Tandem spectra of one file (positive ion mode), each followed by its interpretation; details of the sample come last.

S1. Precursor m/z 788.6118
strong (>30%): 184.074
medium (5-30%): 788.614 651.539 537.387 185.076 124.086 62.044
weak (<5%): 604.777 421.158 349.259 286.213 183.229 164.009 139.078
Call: PC 36:1, C44H86NO8P, [M+H]+; phosphatidylcholine by its class-specific fragments. RT = 9.8 min.
Annotated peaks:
- m/z 788.614 C44H87NO8P+ precursor
- m/z 184.074 C5H15NO4P+

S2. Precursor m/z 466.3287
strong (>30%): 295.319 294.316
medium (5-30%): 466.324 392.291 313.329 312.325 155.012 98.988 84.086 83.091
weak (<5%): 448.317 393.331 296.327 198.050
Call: C23H49NO6P+; most likely C23H48NO6P as [M+H]+. No structure assigned. Estimated probability 0.94. RT = 7.6 min.
Annotated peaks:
- m/z 466.324 C23H49NO6P+ precursor
- m/z 448.317 C23H47NO5P+ (loss of H2O)
- m/z 392.291 C20H43NO4P+ (loss of C3H6O2)
- m/z 312.325 C20H42NO+
- m/z 294.316 C20H40N+
Structure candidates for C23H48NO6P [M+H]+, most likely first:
- CCCCCCCCC=CCCCCCCCCNCCOP(=O)(O)OCC(O)CO (in silico), p=0.09
- other, p=0.91

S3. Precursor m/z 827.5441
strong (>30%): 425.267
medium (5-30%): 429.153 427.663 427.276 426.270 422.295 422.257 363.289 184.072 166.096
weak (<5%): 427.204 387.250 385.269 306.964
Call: Ion formula C50H76NaO8+; adduct and structure open. Estimated probability 0.92. RT = 7.9 min.
Annotated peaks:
- m/z 387.250 C22H36NaO4+
- m/z 184.072 C9H12O4+•

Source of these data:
Source: Mus musculus
MS platform: maXis
Preparation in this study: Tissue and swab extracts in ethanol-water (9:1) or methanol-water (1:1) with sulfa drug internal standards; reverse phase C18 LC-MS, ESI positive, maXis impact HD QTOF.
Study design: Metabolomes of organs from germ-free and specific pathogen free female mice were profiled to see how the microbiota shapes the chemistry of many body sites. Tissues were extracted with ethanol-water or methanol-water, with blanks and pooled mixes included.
Sample metadata: method: extraction ethanol-water (9:1); C18 positive ESI; genotype: germ free; extract: ethanol-water (9:1); sex: female; health: healthy
Dataset: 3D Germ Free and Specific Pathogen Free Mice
Keywords: mouse
MassIVE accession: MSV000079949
